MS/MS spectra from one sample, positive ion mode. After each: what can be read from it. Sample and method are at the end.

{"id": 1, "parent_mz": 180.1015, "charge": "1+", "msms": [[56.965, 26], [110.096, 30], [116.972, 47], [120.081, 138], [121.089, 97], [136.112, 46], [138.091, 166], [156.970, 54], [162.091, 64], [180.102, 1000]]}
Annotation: Composition C10H14NO2+; not identified further. Confidence 0.99. Retention time: 304 s.
Peak assignments: m/z 180.102 precursor | m/z 162.091 C10H12NO+ (loss of H2O) | m/z 138.091 C8H12NO+ (loss of C2H2O) | m/z 136.112 C9H14N+ (loss of CO2) | m/z 121.089 C8H11N+• | m/z 120.081 C8H10N+ (loss of C2H4O2) | m/z 110.096 C7H12N+ (loss of C3H2O2)

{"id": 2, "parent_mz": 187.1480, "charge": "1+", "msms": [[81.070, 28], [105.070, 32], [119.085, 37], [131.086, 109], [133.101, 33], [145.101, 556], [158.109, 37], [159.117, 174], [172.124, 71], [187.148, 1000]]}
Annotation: Composition C14H19+; not identified further. Confidence 1.00. Retention time: 321 s.
Peak assignments: m/z 187.148 precursor | m/z 172.124 C13H16+• | m/z 159.117 C12H15+ (loss of C2H4) | m/z 145.101 C11H13+ (loss of C3H6) | m/z 133.101 C10H13+ (loss of C4H6) | m/z 131.086 C10H11+ (loss of C4H8) | m/z 119.085 C9H11+ (loss of C5H8) | m/z 105.070 C8H9+ (loss of C6H10) | m/z 81.070 C6H9+

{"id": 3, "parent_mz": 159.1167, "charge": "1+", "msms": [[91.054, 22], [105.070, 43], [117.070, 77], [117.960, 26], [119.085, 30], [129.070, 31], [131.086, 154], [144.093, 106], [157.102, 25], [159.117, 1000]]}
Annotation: Composition C12H15+; not identified further. Confidence 1.00. Retention time: 321 s.
Peak assignments: m/z 159.117 precursor | m/z 144.093 C11H12+• | m/z 131.086 C10H11+ (loss of C2H4) | m/z 129.070 C10H9+ (loss of C2H6) | m/z 119.085 C9H11+ (loss of C3H4) | m/z 117.070 C9H9+ (loss of C3H6) | m/z 105.070 C8H9+ (loss of C4H6) | m/z 91.054 C7H7+ (loss of C5H8)

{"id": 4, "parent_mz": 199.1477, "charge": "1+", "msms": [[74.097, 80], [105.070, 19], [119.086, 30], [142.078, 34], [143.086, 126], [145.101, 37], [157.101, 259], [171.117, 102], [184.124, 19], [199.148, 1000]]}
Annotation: Composition C15H19+; not identified further. May be an in-source fragment. Confidence 1.00. Retention time: 325 s.
Peak assignments: m/z 199.148 precursor | m/z 171.117 C13H15+ (loss of C2H4) | m/z 157.101 C12H13+ (loss of C3H6) | m/z 145.101 C11H13+ (loss of C4H6) | m/z 143.086 C11H11+ (loss of C4H8) | m/z 142.078 C11H10+• | m/z 119.086 C9H11+ (loss of C6H8) | m/z 105.070 C8H9+ (loss of C7H10)

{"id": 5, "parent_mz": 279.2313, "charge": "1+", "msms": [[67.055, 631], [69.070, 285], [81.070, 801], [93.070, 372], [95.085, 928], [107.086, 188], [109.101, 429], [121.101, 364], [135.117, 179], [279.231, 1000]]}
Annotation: Composition C18H31O2+; not identified further. Likely class: Fatty Acyls. Confidence 1.00. Retention time: 331 s.
Peak assignments: m/z 279.231 precursor | m/z 135.117 C10H15+ | m/z 121.101 C9H13+ | m/z 109.101 C8H13+ | m/z 107.086 C8H11+ | m/z 95.085 C7H11+ | m/z 93.070 C7H9+ | m/z 81.070 C6H9+ | m/z 69.070 C5H9+ | m/z 67.055 C5H7+

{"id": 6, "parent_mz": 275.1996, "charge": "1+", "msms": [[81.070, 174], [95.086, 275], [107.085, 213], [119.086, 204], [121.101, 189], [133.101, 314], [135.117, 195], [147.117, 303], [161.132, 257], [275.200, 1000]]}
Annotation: Composition C18H27O2+; not identified further. Likely class: Fatty Acyls. Confidence 1.00. Retention time: 344 s.
Peak assignments: m/z 275.200 precursor | m/z 161.132 C12H17+ | m/z 147.117 C11H15+ | m/z 135.117 C10H15+ | m/z 133.101 C10H13+ | m/z 121.101 C9H13+ | m/z 119.086 C9H11+ | m/z 107.085 C8H11+ | m/z 95.086 C7H11+ | m/z 81.070 C6H9+

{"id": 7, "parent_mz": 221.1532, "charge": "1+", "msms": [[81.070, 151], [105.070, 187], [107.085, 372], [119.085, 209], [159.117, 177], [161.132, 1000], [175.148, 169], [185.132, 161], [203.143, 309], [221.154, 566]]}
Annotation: C14H21O2+; most likely C14H20O2 as [M+H]+. No structure assigned. Confidence 0.86. Retention time: 344 s.
Peak assignments: m/z 221.154 precursor | m/z 203.143 C14H19O+ (loss of H2O) | m/z 185.132 C14H17+ (loss of 2 H2O) | m/z 175.148 C13H19+ (loss of CH2O2) | m/z 161.132 C12H17+ (loss of C2H4O2) | m/z 159.117 C12H15+ (loss of C2H6O2) | m/z 119.085 C9H11+ | m/z 107.085 C8H11+ | m/z 105.070 C8H9+ | m/z 81.070 C6H9+

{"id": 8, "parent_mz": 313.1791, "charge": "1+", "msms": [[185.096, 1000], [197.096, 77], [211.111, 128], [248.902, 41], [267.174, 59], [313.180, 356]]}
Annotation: Composition C20H25O3+; not identified further. Likely class: Prenol lipids. Confidence 1.00. Retention time: 355 s.
Peak assignments: m/z 313.180 precursor | m/z 267.174 C19H23O+ (loss of CH2O2) | m/z 211.111 C15H15O+ | m/z 197.096 C14H13O+ | m/z 185.096 C13H13O+

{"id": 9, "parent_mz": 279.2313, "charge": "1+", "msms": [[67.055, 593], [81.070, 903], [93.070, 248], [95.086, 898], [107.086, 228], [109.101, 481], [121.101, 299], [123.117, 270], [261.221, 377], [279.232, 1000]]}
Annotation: Composition C18H31O2+; not identified further. Likely class: Fatty Acyls. Confidence 1.00. Retention time: 374 s.
Peak assignments: m/z 279.232 precursor | m/z 261.221 C18H29O+ (loss of H2O) | m/z 123.117 C9H15+ | m/z 121.101 C9H13+ | m/z 109.101 C8H13+ | m/z 107.086 C8H11+ | m/z 95.086 C7H11+ | m/z 93.070 C7H9+ | m/z 81.070 C6H9+ | m/z 67.055 C5H7+

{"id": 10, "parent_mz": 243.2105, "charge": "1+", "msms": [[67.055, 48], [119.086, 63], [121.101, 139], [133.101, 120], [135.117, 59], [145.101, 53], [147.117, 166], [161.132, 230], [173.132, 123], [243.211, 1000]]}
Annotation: Composition C18H27+; not identified further. Confidence 1.00. Retention time: 374 s.
Peak assignments: m/z 243.211 precursor | m/z 173.132 C13H17+ (loss of C5H10) | m/z 161.132 C12H17+ (loss of C6H10) | m/z 147.117 C11H15+ (loss of C7H12) | m/z 145.101 C11H13+ (loss of C7H14) | m/z 135.117 C10H15+ | m/z 133.101 C10H13+ | m/z 121.101 C9H13+ | m/z 119.086 C9H11+ | m/z 67.055 C5H7+

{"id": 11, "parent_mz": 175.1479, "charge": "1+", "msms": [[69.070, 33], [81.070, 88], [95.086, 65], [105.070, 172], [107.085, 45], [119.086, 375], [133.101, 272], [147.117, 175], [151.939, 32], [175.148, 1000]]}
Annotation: Composition C13H19+; not identified further. Confidence 1.00. Retention time: 382 s.
Peak assignments: m/z 175.148 precursor | m/z 147.117 C11H15+ (loss of C2H4) | m/z 133.101 C10H13+ (loss of C3H6) | m/z 119.086 C9H11+ (loss of C4H8) | m/z 107.085 C8H11+ (loss of C5H8) | m/z 105.070 C8H9+ (loss of C5H10) | m/z 95.086 C7H11+ (loss of C6H8) | m/z 81.070 C6H9+ (loss of C7H10) | m/z 69.070 C5H9+
Chance of each structure for C13H20O [M+H-H2O]+: 2,5,5-trimethyl-1,3,6,7-tetrahydronaphthalen-2-ol, CC1(O)CC=C2C(=CCCC2(C)C)C1 12% | CC1=CC2=CC(O)CC(C)(C)C2CC1 (in silico) 3% | not listed 85%

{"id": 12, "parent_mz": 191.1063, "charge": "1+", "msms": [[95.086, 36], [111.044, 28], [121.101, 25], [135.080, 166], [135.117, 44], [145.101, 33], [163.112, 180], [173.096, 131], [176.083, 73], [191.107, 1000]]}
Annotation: Composition C12H15O2+; not identified further. Confidence 1.00. Retention time: 392 s.
Peak assignments: m/z 191.107 precursor | m/z 176.083 C11H12O2+• | m/z 173.096 C12H13O+ (loss of H2O) | m/z 163.112 C11H15O+ (loss of CO) | m/z 145.101 C11H13+ (loss of CH2O2) | m/z 135.117 C10H15+ (loss of C2O2) | m/z 135.080 C9H11O+ (loss of C3H4O) | m/z 121.101 C9H13+ (loss of C3H2O2) | m/z 111.044 C6H7O2+ (loss of C6H8) | m/z 95.086 C7H11+ (loss of C5H4O2)

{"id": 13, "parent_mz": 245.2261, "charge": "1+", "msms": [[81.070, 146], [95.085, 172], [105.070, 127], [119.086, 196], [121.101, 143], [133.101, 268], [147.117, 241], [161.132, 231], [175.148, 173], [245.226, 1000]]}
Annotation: Composition C18H29+; not identified further. Confidence 1.00. Retention time: 393 s.
Peak assignments: m/z 245.226 precursor | m/z 175.148 C13H19+ (loss of C5H10) | m/z 161.132 C12H17+ (loss of C6H12) | m/z 147.117 C11H15+ (loss of C7H14) | m/z 133.101 C10H13+ | m/z 121.101 C9H13+ | m/z 119.086 C9H11+ | m/z 105.070 C8H9+ | m/z 95.085 C7H11+ | m/z 81.070 C6H9+

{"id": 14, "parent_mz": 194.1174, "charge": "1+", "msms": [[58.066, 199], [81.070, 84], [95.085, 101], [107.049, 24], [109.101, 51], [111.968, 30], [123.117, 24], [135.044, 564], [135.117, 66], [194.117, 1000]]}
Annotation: Composition C11H16NO2+; not identified further. Confidence 1.00. Retention time: 403 s.
Peak assignments: m/z 194.117 precursor | m/z 135.117 C10H15+ (loss of CHNO2) | m/z 135.044 C8H7O2+ (loss of C3H9N) | m/z 123.117 C9H15+ (loss of C2HNO2) | m/z 109.101 C8H13+ (loss of C3H3NO2) | m/z 107.049 C7H7O+ (loss of C4H9NO) | m/z 95.085 C7H11+ (loss of C4H5NO2) | m/z 81.070 C6H9+ | m/z 58.066 C3H8N+
Chance of each structure for C11H16NO2 [M]+: (4-carboxyphenyl)methyl-trimethylazanium, C[N+](C)(C)Cc1ccc(C(=O)O)cc1 30% | not listed 70%

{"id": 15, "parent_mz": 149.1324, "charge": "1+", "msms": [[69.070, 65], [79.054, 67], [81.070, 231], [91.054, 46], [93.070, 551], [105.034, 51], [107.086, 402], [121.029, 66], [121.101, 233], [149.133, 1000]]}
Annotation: Composition C11H17+; not identified further. Confidence 1.00. Retention time: 421 s.
Peak assignments: m/z 149.133 precursor | m/z 121.101 C9H13+ (loss of C2H4) | m/z 107.086 C8H11+ (loss of C3H6) | m/z 93.070 C7H9+ (loss of C4H8) | m/z 91.054 C7H7+ (loss of C4H10) | m/z 81.070 C6H9+ (loss of C5H8) | m/z 79.054 C6H7+ (loss of C5H10) | m/z 69.070 C5H9+ (loss of C6H8)

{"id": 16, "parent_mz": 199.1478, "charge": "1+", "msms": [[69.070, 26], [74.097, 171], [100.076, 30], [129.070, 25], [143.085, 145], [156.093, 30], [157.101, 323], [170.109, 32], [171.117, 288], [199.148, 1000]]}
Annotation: Composition C15H19+; not identified further. Confidence 1.00. Retention time: 421 s.
Peak assignments: m/z 199.148 precursor | m/z 171.117 C13H15+ (loss of C2H4) | m/z 157.101 C12H13+ (loss of C3H6) | m/z 143.085 C11H11+ (loss of C4H8) | m/z 129.070 C10H9+ (loss of C5H10) | m/z 69.070 C5H9+

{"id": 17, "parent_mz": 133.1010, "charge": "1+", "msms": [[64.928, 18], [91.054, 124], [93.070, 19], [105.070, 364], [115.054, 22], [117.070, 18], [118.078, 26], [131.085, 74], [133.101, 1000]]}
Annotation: Composition C10H13+; not identified further. Confidence 1.00. Retention time: 424 s.
Peak assignments: m/z 133.101 precursor | m/z 117.070 C9H9+ (loss of CH4) | m/z 105.070 C8H9+ (loss of C2H4) | m/z 93.070 C7H9+ (loss of C3H4) | m/z 91.054 C7H7+ (loss of C3H6)

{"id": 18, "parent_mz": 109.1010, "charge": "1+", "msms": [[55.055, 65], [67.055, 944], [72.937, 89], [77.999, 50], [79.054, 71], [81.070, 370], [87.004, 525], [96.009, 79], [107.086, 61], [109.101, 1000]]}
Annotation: Composition C8H13+; not identified further. Confidence 1.00. Retention time: 426 s.
Peak assignments: m/z 109.101 precursor | m/z 81.070 C6H9+ (loss of C2H4) | m/z 79.054 C6H7+ (loss of C2H6) | m/z 67.055 C5H7+ (loss of C3H6) | m/z 55.055 C4H7+ (loss of C4H6)

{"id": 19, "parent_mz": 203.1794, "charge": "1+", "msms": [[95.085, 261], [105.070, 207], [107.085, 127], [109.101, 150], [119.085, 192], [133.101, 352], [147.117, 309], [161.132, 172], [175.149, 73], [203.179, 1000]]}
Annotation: Composition C15H23+; not identified further. Confidence 1.00. Retention time: 428 s.
Peak assignments: m/z 203.179 precursor | m/z 175.149 C13H19+ (loss of C2H4) | m/z 161.132 C12H17+ (loss of C3H6) | m/z 147.117 C11H15+ (loss of C4H8) | m/z 133.101 C10H13+ (loss of C5H10) | m/z 119.085 C9H11+ (loss of C6H12) | m/z 109.101 C8H13+ (loss of C7H10) | m/z 107.085 C8H11+ (loss of C7H12) | m/z 105.070 C8H9+ (loss of C7H14) | m/z 95.085 C7H11+

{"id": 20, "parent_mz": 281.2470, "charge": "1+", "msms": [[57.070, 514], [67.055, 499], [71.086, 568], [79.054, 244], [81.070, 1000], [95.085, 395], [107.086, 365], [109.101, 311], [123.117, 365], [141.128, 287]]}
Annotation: Composition C18H33O2+; not identified further. Likely class: Fatty Acyls. Confidence 1.00. Retention time: 430 s.
Peak assignments: m/z 141.128 C9H17O+ | m/z 123.117 C9H15+ | m/z 109.101 C8H13+ | m/z 107.086 C8H11+ | m/z 95.085 C7H11+ | m/z 81.070 C6H9+ | m/z 79.054 C6H7+ | m/z 71.086 C5H11+ | m/z 67.055 C5H7+ | m/z 57.070 C4H9+

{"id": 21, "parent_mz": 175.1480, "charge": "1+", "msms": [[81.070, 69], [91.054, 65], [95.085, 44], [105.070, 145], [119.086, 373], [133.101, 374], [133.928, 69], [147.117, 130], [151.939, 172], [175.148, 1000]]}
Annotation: Composition C13H19+; not identified further. Confidence 1.00. Retention time: 431 s.
Peak assignments: m/z 175.148 precursor | m/z 147.117 C11H15+ (loss of C2H4) | m/z 133.101 C10H13+ (loss of C3H6) | m/z 119.086 C9H11+ (loss of C4H8) | m/z 105.070 C8H9+ (loss of C5H10) | m/z 95.085 C7H11+ (loss of C6H8) | m/z 91.054 C7H7+ (loss of C6H12) | m/z 81.070 C6H9+ (loss of C7H10)

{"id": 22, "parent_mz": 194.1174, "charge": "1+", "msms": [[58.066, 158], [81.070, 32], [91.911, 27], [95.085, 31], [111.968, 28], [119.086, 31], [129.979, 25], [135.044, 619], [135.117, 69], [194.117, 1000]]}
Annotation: Composition C11H16NO2+; not identified further. Confidence 1.00. Retention time: 434 s.
Peak assignments: m/z 194.117 precursor | m/z 135.117 C10H15+ (loss of CHNO2) | m/z 135.044 C8H7O2+ (loss of C3H9N) | m/z 119.086 C9H11+ (loss of C2H5NO2) | m/z 95.085 C7H11+ (loss of C4H5NO2) | m/z 81.070 C6H9+ | m/z 58.066 C3H8N+
Chance of each structure for C11H16NO2 [M]+: (4-carboxyphenyl)methyl-trimethylazanium, C[N+](C)(C)Cc1ccc(C(=O)O)cc1 30% | not listed 70%

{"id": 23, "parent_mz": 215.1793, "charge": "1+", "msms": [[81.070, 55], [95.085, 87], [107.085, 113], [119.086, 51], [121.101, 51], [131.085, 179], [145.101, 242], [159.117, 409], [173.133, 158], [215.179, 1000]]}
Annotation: Composition C16H23+; not identified further. Confidence 1.00. Retention time: 435 s.
Peak assignments: m/z 215.179 precursor | m/z 173.133 C13H17+ (loss of C3H6) | m/z 159.117 C12H15+ (loss of C4H8) | m/z 145.101 C11H13+ (loss of C5H10) | m/z 131.085 C10H11+ (loss of C6H12) | m/z 121.101 C9H13+ (loss of C7H10) | m/z 119.086 C9H11+ (loss of C7H12) | m/z 107.085 C8H11+ | m/z 95.085 C7H11+ | m/z 81.070 C6H9+

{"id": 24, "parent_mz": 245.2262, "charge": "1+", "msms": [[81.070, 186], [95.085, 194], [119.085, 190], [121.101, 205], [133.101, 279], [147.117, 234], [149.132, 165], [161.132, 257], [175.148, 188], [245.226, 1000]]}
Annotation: Composition C18H29+; not identified further. Confidence 1.00. Retention time: 446 s.
Peak assignments: m/z 245.226 precursor | m/z 175.148 C13H19+ (loss of C5H10) | m/z 161.132 C12H17+ (loss of C6H12) | m/z 149.132 C11H17+ (loss of C7H12) | m/z 147.117 C11H15+ (loss of C7H14) | m/z 133.101 C10H13+ | m/z 121.101 C9H13+ | m/z 119.085 C9H11+ | m/z 95.085 C7H11+ | m/z 81.070 C6H9+

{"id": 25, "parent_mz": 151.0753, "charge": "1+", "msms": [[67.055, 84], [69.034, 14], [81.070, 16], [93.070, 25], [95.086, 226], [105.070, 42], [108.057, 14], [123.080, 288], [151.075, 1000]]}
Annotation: C9H11O2+; most likely C9H10O2 as [M+H]+. No structure assigned. Confidence 0.72. Retention time: 452 s.
Peak assignments: m/z 151.075 precursor | m/z 123.080 C8H11O+ (loss of CO) | m/z 105.070 C8H9+ (loss of CH2O2) | m/z 95.086 C7H11+ (loss of C2O2) | m/z 93.070 C7H9+ (loss of C2H2O2) | m/z 81.070 C6H9+ (loss of C3H2O2) | m/z 69.034 C4H5O+ (loss of C5H6O) | m/z 67.055 C5H7+ (loss of C4H4O2)
Chance of each structure for C9H10O2 [M+H]+: 2-Ethyl-4-(2-furanyl)-2-propenal, CCC(C=O)=Cc1ccco1 12% | 2-methyl-3-(3-methylfuran-2-yl)prop-2-enal, CC(C=O)=Cc1occc1C 6% | not listed 82%

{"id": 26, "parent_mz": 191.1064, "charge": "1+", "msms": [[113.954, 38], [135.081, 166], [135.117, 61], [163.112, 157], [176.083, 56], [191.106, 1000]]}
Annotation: Composition C12H15O2+; not identified further. Confidence 0.99. Retention time: 453 s.
Peak assignments: m/z 191.106 precursor | m/z 176.083 C11H12O2+• | m/z 163.112 C11H15O+ (loss of CO) | m/z 135.117 C10H15+ (loss of C2O2) | m/z 135.081 C9H11O+ (loss of C3H4O)
Chance of each structure for C12H14O2 [M+H]+: 3,6,8-trimethyl-3,4-dihydrochromen-2-one, Cc1cc(C)c2c(c1)CC(C)C(=O)O2 17% | 7-hydroxy-5,8-dimethyl-3,4-dihydro-2H-naphthalen-1-one, Cc1cc(O)c(C)c2c1CCCC2=O 8% | 7-methoxy-8-methyl-3,4-dihydro-2H-naphthalen-1-one, COc1ccc2c(c1C)C(=O)CCC2 7% | 7-methoxy-6-methyl-3,4-dihydro-2H-naphthalen-1-one, COc1cc2c(cc1C)CCCC2=O 7% | not listed 61%

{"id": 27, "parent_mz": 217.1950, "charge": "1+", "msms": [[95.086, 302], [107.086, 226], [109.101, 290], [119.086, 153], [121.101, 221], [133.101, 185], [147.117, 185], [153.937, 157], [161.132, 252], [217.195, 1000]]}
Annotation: Composition C16H25+; not identified further. Confidence 1.00. Retention time: 475 s.
Peak assignments: m/z 217.195 precursor | m/z 161.132 C12H17+ (loss of C4H8) | m/z 147.117 C11H15+ (loss of C5H10) | m/z 133.101 C10H13+ (loss of C6H12) | m/z 121.101 C9H13+ (loss of C7H12) | m/z 119.086 C9H11+ (loss of C7H14) | m/z 109.101 C8H13+ | m/z 107.086 C8H11+ | m/z 95.086 C7H11+

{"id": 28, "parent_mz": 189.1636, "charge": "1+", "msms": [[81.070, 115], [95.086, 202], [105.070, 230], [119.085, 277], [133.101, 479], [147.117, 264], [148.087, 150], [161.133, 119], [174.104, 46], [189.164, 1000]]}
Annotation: Composition C14H21+; not identified further. Confidence 1.00. Retention time: 476 s.
Peak assignments: m/z 189.164 precursor | m/z 161.133 C12H17+ (loss of C2H4) | m/z 147.117 C11H15+ (loss of C3H6) | m/z 133.101 C10H13+ (loss of C4H8) | m/z 119.085 C9H11+ (loss of C5H10) | m/z 105.070 C8H9+ (loss of C6H12) | m/z 95.086 C7H11+ (loss of C7H10) | m/z 81.070 C6H9+
Chance of each structure for C14H22O [M+H-H2O]+: C=C(C)C1CCC2(C)CCC(O)C=C2C1 9% | CC1=CC2(C=CC(C)O2)C(C(C)C)CC1 3% | 7,7-dimethyl-6-methylidenetricyclo[6.2.1.01,5]undecan-3-ol, C=C1C2CC(O)CC23CCC(C3)C1(C)C 3% | not listed 85%

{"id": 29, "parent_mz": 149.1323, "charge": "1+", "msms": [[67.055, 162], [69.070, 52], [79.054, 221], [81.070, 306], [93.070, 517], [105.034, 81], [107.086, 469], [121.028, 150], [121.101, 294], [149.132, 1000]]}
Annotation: Composition C11H17+; not identified further. Confidence 1.00. Retention time: 479 s.
Peak assignments: m/z 149.132 precursor | m/z 121.101 C9H13+ (loss of C2H4) | m/z 107.086 C8H11+ (loss of C3H6) | m/z 93.070 C7H9+ (loss of C4H8) | m/z 81.070 C6H9+ (loss of C5H8) | m/z 79.054 C6H7+ (loss of C5H10) | m/z 69.070 C5H9+ (loss of C6H8) | m/z 67.055 C5H7+ (loss of C6H10)

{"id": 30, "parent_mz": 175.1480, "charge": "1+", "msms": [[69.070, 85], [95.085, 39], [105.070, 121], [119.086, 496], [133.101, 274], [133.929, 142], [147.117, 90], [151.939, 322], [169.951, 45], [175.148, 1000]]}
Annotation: Composition C13H19+; not identified further. Confidence 1.00. Retention time: 484 s.
Peak assignments: m/z 175.148 precursor | m/z 147.117 C11H15+ (loss of C2H4) | m/z 133.101 C10H13+ (loss of C3H6) | m/z 119.086 C9H11+ (loss of C4H8) | m/z 105.070 C8H9+ (loss of C5H10) | m/z 95.085 C7H11+ (loss of C6H8) | m/z 69.070 C5H9+

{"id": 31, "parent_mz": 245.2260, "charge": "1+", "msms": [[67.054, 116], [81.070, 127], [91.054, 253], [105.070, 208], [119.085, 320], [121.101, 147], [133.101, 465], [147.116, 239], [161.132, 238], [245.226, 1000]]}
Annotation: Composition C18H29+; not identified further. Confidence 1.00. Retention time: 489 s.
Peak assignments: m/z 245.226 precursor | m/z 161.132 C12H17+ (loss of C6H12) | m/z 147.116 C11H15+ (loss of C7H14) | m/z 133.101 C10H13+ | m/z 121.101 C9H13+ | m/z 119.085 C9H11+ | m/z 105.070 C8H9+ | m/z 91.054 C7H7+ | m/z 81.070 C6H9+ | m/z 67.054 C5H7+

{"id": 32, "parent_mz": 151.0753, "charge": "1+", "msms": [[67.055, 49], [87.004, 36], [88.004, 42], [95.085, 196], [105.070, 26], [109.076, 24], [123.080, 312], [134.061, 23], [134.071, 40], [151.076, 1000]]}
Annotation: Composition C9H11O2+; not identified further. Confidence 0.99. Retention time: 509 s.
Peak assignments: m/z 151.076 precursor | m/z 123.080 C8H11O+ (loss of CO) | m/z 105.070 C8H9+ (loss of CH2O2) | m/z 95.085 C7H11+ (loss of C2O2) | m/z 67.055 C5H7+ (loss of C4H4O2)

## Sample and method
Organism or sample type: Mus musculus
Instrument: Q Exactive
Setting: normal light:dark cycle
Material: feces
Time: day 48
Treatment: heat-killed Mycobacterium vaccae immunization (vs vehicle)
Social defeat: SHC
Latitude and longitude as deposited: 40.10 N, 107.25 W
Method: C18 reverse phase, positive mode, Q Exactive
Strain: C57BL/6N
Project: ONR Primary - Stool
MassIVE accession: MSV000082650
